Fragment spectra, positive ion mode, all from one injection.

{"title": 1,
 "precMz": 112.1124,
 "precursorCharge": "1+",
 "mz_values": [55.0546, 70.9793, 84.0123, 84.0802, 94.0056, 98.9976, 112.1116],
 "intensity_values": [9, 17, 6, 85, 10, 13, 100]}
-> Composition C7H14N+; not identified further. Elutes at 1.0 min.
Peaks:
  m/z 112.1116 C7H14N+ (precursor)
  m/z 84.0802 C5H10N+ loss of C2H4
  m/z 55.0546 C4H7+ loss of C3H7N

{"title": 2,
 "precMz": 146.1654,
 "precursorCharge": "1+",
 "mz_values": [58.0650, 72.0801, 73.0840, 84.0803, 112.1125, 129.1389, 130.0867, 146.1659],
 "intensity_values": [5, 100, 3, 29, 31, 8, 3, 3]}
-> C7H19N3, seen as [M+H]+. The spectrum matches spermidine, NCCCCNCCCN (MSI level 2). No standard was run, so an isomer is possible. (Organic nitrogen compounds > Organonitrogen compounds). Elutes at 1.0 min.
Peaks:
  m/z 146.1659 C7H20N3+ (precursor)
  m/z 129.1389 C7H17N2+ loss of NH3
  m/z 72.0801 C4H10N+ loss of C3H10N2
  m/z 58.0650 C3H8N+ loss of C4H12N2

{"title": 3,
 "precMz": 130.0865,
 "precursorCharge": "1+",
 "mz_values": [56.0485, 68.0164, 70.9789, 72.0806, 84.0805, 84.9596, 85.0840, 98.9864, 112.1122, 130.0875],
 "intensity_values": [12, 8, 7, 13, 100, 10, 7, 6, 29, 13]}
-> Ion C6H12NO2+, likely [M+H]+ of C6H11NO2; structure open. Likely class: Carboxylic acids and derivatives. Elutes at 1.0 min.
Peaks:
  m/z 130.0875 C6H12NO2+ (precursor)
  m/z 84.0805 C5H10N+ loss of CH2O2
  m/z 72.0806 C4H10N+ loss of C2H2O2
Structure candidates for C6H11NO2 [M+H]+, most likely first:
  Pipecolic acid, O=C(O)C1CCCCN1: 0.28
  other: 0.72

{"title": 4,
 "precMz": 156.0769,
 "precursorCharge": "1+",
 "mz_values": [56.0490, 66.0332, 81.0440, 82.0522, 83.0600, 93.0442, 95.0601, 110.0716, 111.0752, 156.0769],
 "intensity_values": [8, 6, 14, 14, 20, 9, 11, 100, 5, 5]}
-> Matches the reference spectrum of histidine. Formula C6H9N3O2, ion [M+H]+, structure NC(Cc1c[nH]cn1)C(=O)O. A positional isomer or stereoisomer could give the same spectrum. Class: Carboxylic acids and derivatives. Elutes at 1.2 min.
Peaks:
  m/z 156.0769 C6H10N3O2+ (precursor)
  m/z 110.0716 C5H8N3+ histidine immonium
  m/z 95.0601 C5H7N2+ loss of CH3NO2
  m/z 93.0442 C5H5N2+ loss of CH5NO2
  m/z 83.0600 C4H7N2+ loss of C2H3NO2
  m/z 81.0440 C4H5N2+ loss of C2H5NO2
  m/z 56.0490 C3H6N+ loss of C3H4N2O2

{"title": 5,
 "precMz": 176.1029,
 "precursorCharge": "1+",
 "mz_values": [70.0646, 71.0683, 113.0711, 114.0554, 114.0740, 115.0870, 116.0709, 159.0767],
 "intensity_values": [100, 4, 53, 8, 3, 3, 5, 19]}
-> C6H13N3O3, seen as [M+H]+. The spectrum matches Citrulline, NC(=O)NCCCC(N)C(=O)O (MSI level 2). Class: Carboxylic acids and derivatives. Elutes at 1.2 min.
Peaks:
  m/z 159.0767 C6H11N2O3+ loss of NH3
  m/z 116.0709 C5H10NO2+ loss of CH4N2O
  m/z 115.0870 C5H11N2O+ loss of CH3NO2
  m/z 114.0554 C5H8NO2+ loss of CH6N2O
  m/z 113.0711 C5H9N2O+ loss of CH5NO2
  m/z 70.0646 C4H8N+ loss of C2H6N2O3

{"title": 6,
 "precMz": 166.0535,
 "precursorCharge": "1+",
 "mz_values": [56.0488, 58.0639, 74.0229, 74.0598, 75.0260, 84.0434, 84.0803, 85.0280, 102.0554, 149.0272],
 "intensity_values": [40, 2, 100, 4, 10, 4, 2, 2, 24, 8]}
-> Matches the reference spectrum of Methionine sulfoxide. Formula C5H11NO3S, ion [M+H]+, structure C[S+]([O-])CCC(N)C(=O)O. Belongs to Organic acids and derivatives > Carboxylic acids and derivatives. Elutes at 1.2 min.
Peaks:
  m/z 149.0272 C5H9O3S+ loss of NH3
  m/z 102.0554 C4H8NO2+ loss of CH4OS
  m/z 85.0280 C4H5O2+ loss of CH7NOS
  m/z 74.0598 C3H8NO+ loss of C2H4O2S
  m/z 74.0229 C2H4NO2+ loss of C3H8OS
  m/z 56.0488 C3H6N+ loss of C2H6O3S

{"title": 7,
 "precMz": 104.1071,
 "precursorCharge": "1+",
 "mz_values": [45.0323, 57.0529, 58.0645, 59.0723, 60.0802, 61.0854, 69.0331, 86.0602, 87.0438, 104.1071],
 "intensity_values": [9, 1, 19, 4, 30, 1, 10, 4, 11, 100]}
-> [M]+ of C5H14NO: Choline, C[N+](C)(C)CCO. Likely class: Organonitrogen compounds. Elutes at 1.2 min.
Peaks:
  m/z 104.1071 C5H14NO+ (precursor)
  m/z 60.0802 C3H10N+ protonated trimethylamine
  m/z 58.0645 C3H8N+ dimethyliminium
Structure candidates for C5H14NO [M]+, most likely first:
  Choline, C[N+](C)(C)CCO: 0.93
  other: 0.07

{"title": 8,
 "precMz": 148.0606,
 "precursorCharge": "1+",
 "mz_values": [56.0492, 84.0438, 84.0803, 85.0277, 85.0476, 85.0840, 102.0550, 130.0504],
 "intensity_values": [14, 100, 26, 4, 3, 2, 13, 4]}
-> [M+H]+ of glutamic acid (C5H9NO4); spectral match. NC(CCC(=O)O)C(=O)O. Belongs to Organic acids and derivatives / Carboxylic acids and derivatives. Elutes at 1.2 min.
Peaks:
  m/z 130.0504 C5H8NO3+ loss of H2O
  m/z 102.0550 C4H8NO2+ loss of CH2O2
  m/z 85.0277 C4H5O2+ loss of CH5NO2
  m/z 84.0438 C4H6NO+ loss of CH2O2 + H2O
  m/z 56.0492 C3H6N+ loss of C2H4O4

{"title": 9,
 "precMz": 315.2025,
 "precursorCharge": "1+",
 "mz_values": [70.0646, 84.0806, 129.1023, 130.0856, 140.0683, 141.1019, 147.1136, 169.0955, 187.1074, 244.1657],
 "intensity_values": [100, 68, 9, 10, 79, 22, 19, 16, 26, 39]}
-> [M+H]+ of C14H26N4O4: alanylprolyllysine, CC(N)C(=O)N1CCCC1C(=O)NC(CCCCN)C(=O)O, or an isomer much like it. Likely class: Polypeptides. Elutes at 1.2 min.
Peaks:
  m/z 244.1657 C11H22N3O3+ loss of C3H5NO
  m/z 187.1074 C8H15N2O3+ loss of C6H12N2O
  m/z 147.1136 C6H15N2O2+ loss of C8H12N2O2
  m/z 141.1019 C7H13N2O+ loss of C7H14N2O3
  m/z 130.0856 C6H12NO2+ loss of C8H15N3O2
  m/z 129.1023 C6H13N2O+ loss of C8H14N2O3
  m/z 84.0806 C5H10N+
  m/z 70.0646 C4H8N+
Structure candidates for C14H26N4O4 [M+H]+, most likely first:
  alanylprolyllysine, CC(N)C(=O)N1CCCC1C(=O)NC(CCCCN)C(=O)O: 0.43
  Lys-Pro-Ala, CC(NC(=O)C1CCCN1C(=O)C(N)CCCCN)C(=O)O: 0.09
  other: 0.48

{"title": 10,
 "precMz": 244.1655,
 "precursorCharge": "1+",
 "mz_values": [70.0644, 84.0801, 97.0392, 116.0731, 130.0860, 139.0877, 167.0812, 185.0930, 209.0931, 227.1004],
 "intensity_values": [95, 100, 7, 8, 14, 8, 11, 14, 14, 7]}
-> Composition C11H22N3O3+; not identified further. Likely class: Carboxylic acids and derivatives. Possibly formed in the source. Elutes at 1.3 min.
Peaks:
  m/z 185.0930 C8H13N2O3+ loss of C3H9N
  m/z 167.0812 C8H11N2O2+ loss of C3H11NO
  m/z 139.0877 C7H11N2O+ loss of C4H11NO2
  m/z 130.0860 C6H12NO2+ loss of C5H10N2O
  m/z 97.0392 C4H5N2O+ loss of C7H17NO2
  m/z 84.0801 C5H10N+ loss of C6H12N2O3
  m/z 70.0644 C4H8N+ loss of C7H14N2O3

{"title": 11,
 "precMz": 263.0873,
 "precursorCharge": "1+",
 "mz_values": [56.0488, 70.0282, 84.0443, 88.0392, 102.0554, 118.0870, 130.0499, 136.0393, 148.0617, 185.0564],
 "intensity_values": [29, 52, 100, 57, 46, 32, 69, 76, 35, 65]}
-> C9H14N2O7, [M+H]+: Asp-Glu or an isomer (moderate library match). NC(CC(=O)O)C(O)=NC(CCC(=O)O)C(=O)O. Compound class: Organic acids and derivatives > Carboxylic acids and derivatives. Elutes at 1.3 min.
Peaks:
  m/z 185.0564 C7H9N2O4+ loss of C2H6O3
  m/z 136.0393 C7H6NO2+ loss of C2H9NO5
  m/z 130.0499 C5H8NO3+ loss of C4H7NO4
  m/z 102.0554 C4H8NO2+ loss of C5H7NO5
  m/z 88.0392 C3H6NO2+ loss of C6H9NO5
  m/z 84.0443 C4H6NO+ loss of C5H9NO6
  m/z 70.0282 C3H4NO+ loss of C6H11NO6

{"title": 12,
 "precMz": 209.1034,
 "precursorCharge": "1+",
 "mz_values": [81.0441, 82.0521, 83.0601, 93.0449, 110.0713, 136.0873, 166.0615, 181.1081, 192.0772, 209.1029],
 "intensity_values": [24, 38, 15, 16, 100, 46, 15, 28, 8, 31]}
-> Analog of Cyclo(his-pro) (O=C1NC(Cc2cnc[nH]2)C(=O)N2CCCC12); mass difference -26.0157, -C2H2. Likely C9H12N4O2, observed as [M+H]+. Most simply C2H2 fewer, position undetermined. The formula is firmer than the structure. Elutes at 1.3 min.
Peaks:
  m/z 209.1029 C9H13N4O2+ (precursor)
  m/z 181.1081 C8H13N4O+ loss of CO
  m/z 166.0615 C7H8N3O2+ loss of C2H5N
  m/z 136.0873 C7H10N3+ loss of C2H3NO2
  m/z 110.0713 C5H8N3+ loss of C4H5NO2
  m/z 93.0449 C5H5N2+ loss of C4H8N2O2
  m/z 83.0601 C4H7N2+ loss of C5H6N2O2
  m/z 81.0441 C4H5N2+ loss of C5H8N2O2

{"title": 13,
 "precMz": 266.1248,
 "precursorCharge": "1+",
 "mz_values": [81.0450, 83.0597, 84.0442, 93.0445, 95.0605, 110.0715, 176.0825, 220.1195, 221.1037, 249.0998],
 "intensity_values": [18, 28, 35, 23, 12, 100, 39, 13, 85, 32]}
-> Ion C11H16N5O3+, likely [M+H]+ of C11H15N5O3; structure open. Likely class: Carboxylic acids and derivatives. Elutes at 1.3 min.
Peaks:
  m/z 221.1037 C10H13N4O2+ loss of CH3NO
  m/z 220.1195 C10H14N5O+ loss of CH2O2
  m/z 176.0825 C9H10N3O+ loss of C2H6N2O2
  m/z 110.0715 C5H8N3+ loss of C6H8N2O3
  m/z 95.0605 C5H7N2+ loss of C6H9N3O3
  m/z 93.0445 C5H5N2+ loss of C6H11N3O3
  m/z 84.0442 C4H6NO+ loss of C7H10N4O2
  m/z 83.0597 C4H7N2+ loss of C7H9N3O3
  m/z 81.0450 C4H5N2+ loss of C7H11N3O3
Structure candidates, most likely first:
  NC(=O)CCC1NC(=O)C(Cc2cnc[nH]2)NC1=O as [M+H]+ (in silico): 0.16
  NC(=O)C(Cc1cnc[nH]1)NC(=O)C1CCC(=O)N1 as [M+H]+: 0.06
  glutaminylhistidine, NC(=O)CCC(N)C(=O)NC(Cc1cnc[nH]1)C(=O)O as [M+H-H2O]+: 0.03
  other: 0.75

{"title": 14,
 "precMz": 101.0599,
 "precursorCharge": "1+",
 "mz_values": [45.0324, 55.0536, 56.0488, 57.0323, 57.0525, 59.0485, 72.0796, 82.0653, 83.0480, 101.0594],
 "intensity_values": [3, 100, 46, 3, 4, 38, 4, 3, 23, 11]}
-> Ion C5H9O2+, likely [M+H]+ of C5H8O2; structure open. Elutes at 1.3 min.
Peaks:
  m/z 101.0594 C5H9O2+ (precursor)
  m/z 59.0485 C3H7O+ loss of C2H2O
  m/z 55.0536 C4H7+ loss of CH2O2
Structure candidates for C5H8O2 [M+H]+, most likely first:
  5-valerolactone, O=C1CCCCO1: 0.49
  4-pentenoic acid, C=CCCC(=O)O: 0.05
  Gamma-Valerolactone, CC1CCC(=O)O1: 0.05
  Glutaraldehyde, O=CCCCC=O: 0.03
  other: 0.38

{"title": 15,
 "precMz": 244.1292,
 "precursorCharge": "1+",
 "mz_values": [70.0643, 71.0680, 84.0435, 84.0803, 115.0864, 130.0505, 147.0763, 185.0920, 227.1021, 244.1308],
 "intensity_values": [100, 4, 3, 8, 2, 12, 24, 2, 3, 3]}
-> Composition C10H18N3O4+; not identified further. Likely class: Carboxylic acids and derivatives. Possibly formed in the source. Elutes at 1.3 min.
Peaks:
  m/z 244.1308 C10H18N3O4+ (precursor)
  m/z 147.0763 C5H11N2O3+ loss of C5H7NO
  m/z 130.0505 C5H8NO3+ loss of C5H10N2O
  m/z 84.0803 C5H10N+ loss of C5H8N2O4
  m/z 70.0643 C4H8N+ loss of C6H10N2O4

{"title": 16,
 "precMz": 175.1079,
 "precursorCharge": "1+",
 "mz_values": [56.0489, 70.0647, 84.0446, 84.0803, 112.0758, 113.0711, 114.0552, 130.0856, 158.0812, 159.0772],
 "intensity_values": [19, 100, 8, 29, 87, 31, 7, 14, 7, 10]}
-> Composition C7H15N2O3+; not identified further. Likely class: Carboxylic acids and derivatives. Elutes at 1.3 min.
Peaks:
  m/z 159.0772 C6H11N2O3+ loss of CH4
  m/z 158.0812 C7H12NO3+ loss of NH3
  m/z 130.0856 C6H12NO2+ loss of CH3NO
  m/z 114.0552 C5H8NO2+ loss of C2H7NO
  m/z 113.0711 C5H9N2O+ loss of C2H6O2
  m/z 112.0758 C6H10NO+ loss of CH5NO2
  m/z 84.0803 C5H10N+ loss of C2H5NO3
  m/z 84.0446 C4H6NO+ loss of C3H9NO2
  m/z 70.0647 C4H8N+ loss of C3H7NO3
  m/z 56.0489 C3H6N+ loss of C4H9NO3

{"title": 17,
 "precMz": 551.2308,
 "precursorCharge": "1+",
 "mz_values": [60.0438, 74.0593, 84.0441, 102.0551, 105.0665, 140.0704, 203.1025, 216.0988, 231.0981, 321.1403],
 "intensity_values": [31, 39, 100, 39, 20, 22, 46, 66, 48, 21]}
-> Ion C20H35N6O12+, likely [M+H]+ of C20H34N6O12; structure open. Likely class: Carboxylic acids and derivatives. Elutes at 1.3 min.
Peaks:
  m/z 321.1403 C11H21N4O7+
  m/z 216.0988 C8H14N3O4+
  m/z 203.1025 C8H15N2O4+
  m/z 140.0704 C7H10NO2+
  m/z 105.0665 C3H9N2O2+
  m/z 102.0551 C4H8NO2+
  m/z 84.0441 C4H6NO+
  m/z 74.0593 C3H8NO+
  m/z 60.0438 C2H6NO+
Structure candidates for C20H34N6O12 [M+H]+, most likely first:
  CC(O)C(N)C(=O)NC(CCC(=O)O)C(=O)NC(CO)C(=O)NC(CCC(N)=O)C(=O)NC(CO)C(=O)O (in silico): 0.11
  other: 0.89

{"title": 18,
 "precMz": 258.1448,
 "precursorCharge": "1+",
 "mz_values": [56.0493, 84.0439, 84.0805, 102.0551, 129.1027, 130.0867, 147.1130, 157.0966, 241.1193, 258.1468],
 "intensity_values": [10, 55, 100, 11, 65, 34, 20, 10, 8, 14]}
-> Composition C11H20N3O4+; not identified further. Likely class: Carboxylic acids and derivatives. Elutes at 1.4 min.
Peaks:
  m/z 258.1468 C11H20N3O4+ (precursor)
  m/z 241.1193 C11H17N2O4+ loss of NH3
  m/z 157.0966 C7H13N2O2+ loss of C4H7NO2
  m/z 147.1130 C6H15N2O2+ loss of C5H5NO2
  m/z 130.0867 C6H12NO2+ loss of C5H8N2O2
  m/z 129.1027 C6H13N2O+ loss of C5H7NO3
  m/z 102.0551 C4H8NO2+ loss of C7H12N2O2
  m/z 84.0805 C5H10N+ loss of C6H10N2O4
  m/z 84.0439 C4H6NO+ loss of C7H14N2O3
  m/z 56.0493 C3H6N+

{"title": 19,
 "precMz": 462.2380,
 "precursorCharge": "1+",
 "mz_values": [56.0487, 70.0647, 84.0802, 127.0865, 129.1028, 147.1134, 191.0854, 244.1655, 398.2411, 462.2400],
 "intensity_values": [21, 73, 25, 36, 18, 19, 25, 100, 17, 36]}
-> Ion C19H36N5O6S+, likely [M+H]+ of C19H35N5O6S; structure open. Likely class: Polypeptides. Elutes at 1.4 min.
Peaks:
  m/z 462.2400 C19H36N5O6S+ (precursor)
  m/z 398.2411 C18H32N5O5+ loss of CH4OS
  m/z 244.1655 C11H22N3O3+
  m/z 147.1134 C6H15N2O2+
  m/z 129.1028 C6H13N2O+
  m/z 127.0865 C6H11N2O+
  m/z 84.0802 C5H10N+
  m/z 70.0647 C4H8N+
  m/z 56.0487 C3H6N+
Structure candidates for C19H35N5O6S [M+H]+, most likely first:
  CC(NC(=O)C(N)CCS(C)=O)C(=O)N1CCCC1C(=O)NC(CCCCN)C(=O)O (in silico): 0.13
  other: 0.87

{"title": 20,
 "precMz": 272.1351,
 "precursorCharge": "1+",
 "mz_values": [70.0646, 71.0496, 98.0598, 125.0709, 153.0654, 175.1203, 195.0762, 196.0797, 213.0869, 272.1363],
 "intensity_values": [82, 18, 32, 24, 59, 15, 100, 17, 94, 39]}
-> Ion C10H18N5O4+, likely [M+H]+ of C10H17N5O4; structure open. Likely class: Carboxylic acids and derivatives. Elutes at 1.4 min.
Peaks:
  m/z 272.1363 C10H18N5O4+ (precursor)
  m/z 213.0869 C9H13N2O4+ loss of CH5N3
  m/z 195.0762 C9H11N2O3+ loss of CH7N3O
  m/z 153.0654 C7H9N2O2+ loss of C3H9N3O2
  m/z 125.0709 C6H9N2O+ loss of C4H9N3O3
  m/z 98.0598 C5H8NO+ loss of C5H10N4O3
  m/z 71.0496 C4H7O+
  m/z 70.0646 C4H8N+
Structure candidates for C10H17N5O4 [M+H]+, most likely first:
  cyclo(L-arginyl-aspartyl), N=C(N)NCCCC1NC(=O)C(CC(=O)O)NC1=O: 0.39
  other: 0.61

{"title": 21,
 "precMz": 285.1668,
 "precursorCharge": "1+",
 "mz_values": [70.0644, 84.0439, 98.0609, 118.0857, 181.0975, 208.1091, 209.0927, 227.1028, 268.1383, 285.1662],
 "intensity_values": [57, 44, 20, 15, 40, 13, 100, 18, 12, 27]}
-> Ion C11H21N6O3+, likely [M+H]+ of C11H20N6O3; structure open. Likely class: Carboxylic acids and derivatives. Elutes at 1.4 min.
Peaks:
  m/z 285.1662 C11H21N6O3+ (precursor)
  m/z 208.1091 C10H14N3O2+ loss of CH7N3O
  m/z 181.0975 C9H13N2O2+ loss of C2H8N4O
  m/z 118.0857 C5H12NO2+ loss of C6H9N5O
  m/z 98.0609 C5H8NO+ loss of C6H13N5O2
  m/z 84.0439 C4H6NO+
  m/z 70.0644 C4H8N+
Structure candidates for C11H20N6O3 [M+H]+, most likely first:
  N=C(N)NCCCC1NC(=O)C(CCC(N)=O)NC1=O (in silico): 0.14
  other: 0.86

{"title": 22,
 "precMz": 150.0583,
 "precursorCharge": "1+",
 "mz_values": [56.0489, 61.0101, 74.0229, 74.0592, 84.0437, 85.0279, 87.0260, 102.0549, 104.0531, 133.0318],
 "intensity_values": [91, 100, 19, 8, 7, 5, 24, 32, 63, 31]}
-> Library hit: Methionine; C5H11NO2S; [M+H]+; CSCCC(N)C(=O)O. Stereochemistry is not determined. Belongs to Organic acids and derivatives > Carboxylic acids and derivatives. Elutes at 1.4 min.
Peaks:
  m/z 133.0318 C5H9O2S+ loss of NH3
  m/z 104.0531 C4H10NS+ loss of CH2O2
  m/z 102.0549 C4H8NO2+ loss of CH4S
  m/z 87.0260 C4H7S+ loss of CH5NO2
  m/z 85.0279 C4H5O2+ loss of CH7NS
  m/z 84.0437 C4H6NO+ loss of CH6OS
  m/z 74.0592 C3H8NO+ loss of C2H4OS
  m/z 74.0229 C2H4NO2+ loss of C3H8S
  m/z 61.0101 C2H5S+ loss of C3H7NO2
  m/z 56.0489 C3H6N+ loss of C2H6O2S

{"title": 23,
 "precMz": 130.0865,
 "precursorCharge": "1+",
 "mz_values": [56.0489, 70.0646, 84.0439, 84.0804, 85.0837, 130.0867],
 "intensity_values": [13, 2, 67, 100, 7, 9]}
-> Composition C6H12NO2+; not identified further. Likely class: Carboxylic acids and derivatives. Elutes at 1.4 min.
Peaks:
  m/z 130.0867 C6H12NO2+ (precursor)
  m/z 84.0804 C5H10N+ loss of CH2O2
  m/z 84.0439 C4H6NO+ loss of C2H6O
  m/z 56.0489 C3H6N+ loss of C3H6O2

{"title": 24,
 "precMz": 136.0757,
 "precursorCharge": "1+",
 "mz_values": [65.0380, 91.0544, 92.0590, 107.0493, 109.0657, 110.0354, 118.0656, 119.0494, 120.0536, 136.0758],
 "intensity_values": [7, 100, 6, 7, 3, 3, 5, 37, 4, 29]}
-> Composition C8H10NO+; not identified further. Possibly formed in the source. Elutes at 1.5 min.
Peaks:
  m/z 136.0758 C8H10NO+ (precursor)
  m/z 119.0494 C8H7O+ loss of NH3
  m/z 118.0656 C8H8N+ loss of H2O
  m/z 107.0493 C7H7O+ loss of CH3N
  m/z 91.0544 C7H7+ loss of CH3NO
  m/z 65.0380 C5H5+ loss of C3H5NO

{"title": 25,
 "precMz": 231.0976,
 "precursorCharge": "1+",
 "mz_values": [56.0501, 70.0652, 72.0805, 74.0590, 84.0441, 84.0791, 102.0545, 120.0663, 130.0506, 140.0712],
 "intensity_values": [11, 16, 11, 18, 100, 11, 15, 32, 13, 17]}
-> Composition C9H15N2O5+; not identified further. Likely class: Carboxylic acids and derivatives. Elutes at 1.5 min.
Peaks:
  m/z 140.0712 C7H10NO2+ loss of C2H5NO3
  m/z 130.0506 C5H8NO3+ loss of C4H7NO2
  m/z 120.0663 C4H10NO3+ loss of C5H5NO2
  m/z 102.0545 C4H8NO2+ loss of C5H7NO3
  m/z 84.0441 C4H6NO+ loss of C5H9NO4
  m/z 72.0805 C4H10N+ loss of C5H5NO5
  m/z 70.0652 C4H8N+ loss of C5H7NO5
  m/z 56.0501 C3H6N+ loss of C6H9NO5

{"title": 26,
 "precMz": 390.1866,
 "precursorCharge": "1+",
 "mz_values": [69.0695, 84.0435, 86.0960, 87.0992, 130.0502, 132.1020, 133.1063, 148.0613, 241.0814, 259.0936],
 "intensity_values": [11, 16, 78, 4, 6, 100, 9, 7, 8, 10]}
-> Ion C16H28N3O8+, likely [M+H]+ of C16H27N3O8; structure open. Elutes at 1.6 min.
Peaks:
  m/z 259.0936 C10H15N2O6+ loss of C6H13NO2
  m/z 241.0814 C10H13N2O5+ loss of C6H15NO3
  m/z 148.0613 C5H10NO4+
  m/z 132.1020 C6H14NO2+
  m/z 130.0502 C5H8NO3+
  m/z 86.0960 C5H12N+
  m/z 84.0435 C4H6NO+
  m/z 69.0695 C5H9+
Structure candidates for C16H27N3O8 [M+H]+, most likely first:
  Glu-Glu-Ile, CCC(C)C(NC(=O)C(CCC(=O)O)NC(=O)C(N)CCC(=O)O)C(=O)O: 0.30
  Glu-Glu-Leu, CC(C)CC(NC(=O)C(CCC(=O)O)NC(=O)C(N)CCC(=O)O)C(=O)O: 0.10
  Glu-Ile-Glu, CCC(C)C(NC(=O)C(N)CCC(=O)O)C(=O)NC(CCC(=O)O)C(=O)O: 0.03
  other: 0.57

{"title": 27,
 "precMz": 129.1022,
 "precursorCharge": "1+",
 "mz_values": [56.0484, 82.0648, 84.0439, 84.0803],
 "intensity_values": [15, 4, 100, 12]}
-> Composition C6H13N2O+; not identified further. Possibly formed in the source. Elutes at 1.6 min.
Peaks:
  m/z 84.0803 C5H10N+ loss of CH3NO
  m/z 84.0439 C4H6NO+ loss of C2H7N

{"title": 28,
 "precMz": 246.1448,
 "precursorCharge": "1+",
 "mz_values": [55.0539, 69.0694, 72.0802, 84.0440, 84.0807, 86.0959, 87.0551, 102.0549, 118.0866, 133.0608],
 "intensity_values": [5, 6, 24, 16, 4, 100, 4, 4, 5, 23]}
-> Composition C10H20N3O4+; not identified further. Likely class: Carboxylic acids and derivatives. Possibly formed in the source. Elutes at 1.7 min.
Peaks:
  m/z 133.0608 C4H9N2O3+ loss of C6H11NO
  m/z 118.0866 C5H12NO2+ loss of C5H8N2O2
  m/z 87.0551 C3H7N2O+ loss of C7H13NO3
  m/z 86.0959 C5H12N+ loss of C5H8N2O4
  m/z 84.0807 C5H10N+ loss of C5H10N2O4
  m/z 84.0440 C4H6NO+ loss of C6H14N2O3
  m/z 72.0802 C4H10N+ loss of C6H10N2O4
  m/z 69.0694 C5H9+ loss of C5H11N3O4
  m/z 55.0539 C4H7+ loss of C6H13N3O4

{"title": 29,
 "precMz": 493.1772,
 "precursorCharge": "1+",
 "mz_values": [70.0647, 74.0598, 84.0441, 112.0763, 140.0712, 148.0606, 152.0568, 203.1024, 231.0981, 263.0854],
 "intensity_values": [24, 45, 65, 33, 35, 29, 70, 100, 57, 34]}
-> Ion C18H29N4O12+, likely [M+H]+ of C18H28N4O12; structure open. Likely class: Polypeptides. Elutes at 1.7 min.
Peaks:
  m/z 231.0981 C9H15N2O5+
  m/z 203.1024 C8H15N2O4+
  m/z 148.0606 C5H10NO4+
  m/z 140.0712 C7H10NO2+
  m/z 112.0763 C6H10NO+
  m/z 84.0441 C4H6NO+
  m/z 74.0598 C3H8NO+
  m/z 70.0647 C4H8N+
Structure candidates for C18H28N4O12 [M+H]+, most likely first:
  CC(O)C(N)C(=O)NC(CCC(=O)O)C(=O)NC(CC(=O)O)C(=O)NC(CCC(=O)O)C(=O)O (in silico): 0.14
  other: 0.86

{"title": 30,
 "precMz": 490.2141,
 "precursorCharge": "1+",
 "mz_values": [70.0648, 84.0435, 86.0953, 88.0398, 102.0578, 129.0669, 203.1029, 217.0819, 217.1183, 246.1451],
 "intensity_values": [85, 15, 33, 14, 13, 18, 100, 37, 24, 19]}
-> Ion C19H32N5O10+, likely [M+H]+ of C19H31N5O10; structure open. Likely class: Polypeptides. Elutes at 1.7 min.
Peaks:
  m/z 246.1451 C10H20N3O4+
  m/z 217.1183 C9H17N2O4+
  m/z 217.0819 C8H13N2O5+
  m/z 203.1029 C8H15N2O4+
  m/z 129.0669 C5H9N2O2+
  m/z 88.0398 C3H6NO2+
  m/z 70.0648 C4H8N+

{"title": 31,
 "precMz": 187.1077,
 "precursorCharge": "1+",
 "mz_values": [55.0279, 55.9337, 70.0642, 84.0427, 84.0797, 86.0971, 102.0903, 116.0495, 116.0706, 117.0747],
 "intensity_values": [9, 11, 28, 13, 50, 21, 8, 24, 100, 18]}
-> Ion C8H15N2O3+, likely [M+H]+ of C8H14N2O3; structure open. Likely class: Carboxylic acids and derivatives. Elutes at 1.7 min.
Peaks:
  m/z 116.0706 C5H10NO2+ loss of C3H5NO
  m/z 116.0495 C8H6N+ loss of H9NO3
  m/z 86.0971 C5H12N+ loss of C3H3NO3
  m/z 70.0642 C4H8N+ loss of C4H7NO3
Structure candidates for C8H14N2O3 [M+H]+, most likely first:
  Alanyl-proline, CC(N)C(=O)N1CCCC1C(=O)O: 0.24
  other: 0.76

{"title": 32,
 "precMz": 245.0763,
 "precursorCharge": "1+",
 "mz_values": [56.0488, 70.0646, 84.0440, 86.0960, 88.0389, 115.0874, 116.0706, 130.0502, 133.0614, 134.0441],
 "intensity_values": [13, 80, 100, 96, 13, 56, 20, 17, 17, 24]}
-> Composition C9H13N2O6+; not identified further. Possibly formed in the source. Elutes at 1.8 min.
Peaks:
  m/z 134.0441 C4H8NO4+ loss of C5H5NO2
  m/z 133.0614 C4H9N2O3+ loss of C5H4O3
  m/z 130.0502 C5H8NO3+ loss of C4H5NO3
  m/z 116.0706 C5H10NO2+ loss of C4H3NO4
  m/z 115.0874 C5H11N2O+ loss of C4H2O5
  m/z 88.0389 C3H6NO2+ loss of C6H7NO4
  m/z 84.0440 C4H6NO+ loss of C5H7NO5
  m/z 70.0646 C4H8N+ loss of C5H5NO6
  m/z 56.0488 C3H6N+ loss of C6H7NO6

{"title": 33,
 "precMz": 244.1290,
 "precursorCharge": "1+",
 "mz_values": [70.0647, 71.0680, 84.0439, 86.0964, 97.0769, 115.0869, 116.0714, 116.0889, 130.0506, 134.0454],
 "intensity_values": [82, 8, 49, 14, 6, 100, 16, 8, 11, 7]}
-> Composition C10H18N3O4+; not identified further. Likely class: Carboxylic acids and derivatives. Elutes at 1.8 min.
Peaks:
  m/z 134.0454 C4H8NO4+ loss of C6H10N2
  m/z 130.0506 C5H8NO3+ loss of C5H10N2O
  m/z 116.0714 C5H10NO2+ loss of C5H8N2O2
  m/z 115.0869 C5H11N2O+ loss of C5H7NO3
  m/z 97.0769 C5H9N2+ loss of C5H9NO4
  m/z 86.0964 C5H12N+ loss of C5H6N2O4
  m/z 84.0439 C4H6NO+ loss of C6H12N2O3
  m/z 70.0647 C4H8N+ loss of C6H10N2O4

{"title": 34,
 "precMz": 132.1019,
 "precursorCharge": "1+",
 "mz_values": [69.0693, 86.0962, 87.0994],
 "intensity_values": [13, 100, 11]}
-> Ion C6H14NO2+, likely [M+H]+ of C6H13NO2; structure open. Likely class: Carboxylic acids and derivatives. Elutes at 1.8 min.
Peaks:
  m/z 86.0962 C5H12N+ loss of CH2O2
  m/z 69.0693 C5H9+ loss of CH5NO2
Structure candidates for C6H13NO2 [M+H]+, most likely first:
  Isoleucine, CCC(C)C(N)C(=O)O: 0.42
  other: 0.58

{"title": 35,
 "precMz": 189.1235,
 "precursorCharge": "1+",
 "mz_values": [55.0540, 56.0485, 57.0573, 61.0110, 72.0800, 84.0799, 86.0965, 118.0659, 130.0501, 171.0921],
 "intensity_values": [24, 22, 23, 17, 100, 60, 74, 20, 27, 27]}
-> Composition C8H17N2O3+; not identified further. Likely class: Carboxylic acids and derivatives. Elutes at 1.8 min.
Peaks:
  m/z 130.0501 C5H8NO3+ loss of C3H9N
  m/z 118.0659 C8H8N+ loss of H9NO3
  m/z 86.0965 C5H12N+ loss of C3H5NO3
  m/z 84.0799 C5H10N+ loss of C3H7NO3
  m/z 72.0800 C4H10N+ loss of C4H7NO3
  m/z 55.0540 C4H7+ loss of C4H10N2O3

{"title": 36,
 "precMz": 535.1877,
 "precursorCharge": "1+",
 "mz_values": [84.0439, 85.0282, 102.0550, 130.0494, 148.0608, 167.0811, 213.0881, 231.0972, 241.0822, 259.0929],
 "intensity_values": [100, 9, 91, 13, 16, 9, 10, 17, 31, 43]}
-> Ion C20H31N4O13+, likely [M+H]+ of C20H30N4O13; structure open. Elutes at 1.8 min.
Peaks:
  m/z 259.0929 C10H15N2O6+
  m/z 241.0822 C10H13N2O5+
  m/z 231.0972 C9H15N2O5+
  m/z 213.0881 C9H13N2O4+
  m/z 167.0811 C8H11N2O2+
  m/z 148.0608 C5H10NO4+
  m/z 130.0494 C5H8NO3+
  m/z 102.0550 C4H8NO2+
  m/z 85.0282 C4H5O2+
  m/z 84.0439 C4H6NO+
Structure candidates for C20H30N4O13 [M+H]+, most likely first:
  NC(CCC(=O)O)C(=O)NC(CCC(=O)O)C(=O)NC(CCC(=O)O)C(=O)NC(CCC(=O)O)C(=O)O (in silico): 0.12
  NC(CCC(=O)NC(CCC(=O)O)C(=O)NC(CCC(=O)NC(CCC(=O)O)C(=O)O)C(=O)O)C(=O)O: 0.06
  NC(CCC(=O)O)C(=O)NC(CCC(=O)NC(CCC(=O)NC(CCC(=O)O)C(=O)O)C(=O)O)C(=O)O: 0.03
  other: 0.79

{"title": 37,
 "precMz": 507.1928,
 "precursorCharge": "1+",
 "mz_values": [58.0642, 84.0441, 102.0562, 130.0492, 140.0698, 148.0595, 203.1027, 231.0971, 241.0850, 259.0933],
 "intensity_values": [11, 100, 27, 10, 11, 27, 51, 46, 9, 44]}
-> Ion C19H31N4O12+, likely [M+H]+ of C19H30N4O12; structure open. Likely class: Polypeptides. Elutes at 1.9 min.
Peaks:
  m/z 259.0933 C10H15N2O6+
  m/z 231.0971 C9H15N2O5+
  m/z 203.1027 C8H15N2O4+
  m/z 140.0698 C7H10NO2+
  m/z 130.0492 C5H8NO3+
  m/z 84.0441 C4H6NO+
  m/z 58.0642 C3H8N+
Structure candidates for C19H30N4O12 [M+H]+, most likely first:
  CC(O)C(N)C(=O)NC(CCC(=O)O)C(=O)NC(CCC(=O)O)C(=O)NC(CCC(=O)O)C(=O)O (in silico): 0.11
  other: 0.89

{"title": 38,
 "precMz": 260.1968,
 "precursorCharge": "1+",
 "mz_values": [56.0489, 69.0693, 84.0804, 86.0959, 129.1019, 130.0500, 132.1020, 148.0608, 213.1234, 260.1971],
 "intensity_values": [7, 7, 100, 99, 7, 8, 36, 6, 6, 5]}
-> Ion C12H26N3O3+, likely [M+H]+ of C12H25N3O3; structure open. Likely class: Carboxylic acids and derivatives. Elutes at 1.9 min.
Peaks:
  m/z 260.1971 C12H26N3O3+ (precursor)
  m/z 132.1020 C6H14NO2+ loss of C6H12N2O
  m/z 130.0500 C5H8NO3+ loss of C7H18N2
  m/z 129.1019 C6H13N2O+ loss of C6H13NO2
  m/z 86.0959 C5H12N+ loss of C7H14N2O3
  m/z 84.0804 C5H10N+ loss of C7H16N2O3
  m/z 69.0693 C5H9+ loss of C7H17N3O3
  m/z 56.0489 C3H6N+

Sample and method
Organism: Pseudomonas aeruginosa
Instrument: timsTOF Pro
This injection: time: grown to OD600 about 2; strain: isolate Psae1439; medium: LB medium; extract: methanol; material: bacterial cell pellet; method: reversed-phase C18 LC-MS, ESI positive, timsTOF Pro
Project: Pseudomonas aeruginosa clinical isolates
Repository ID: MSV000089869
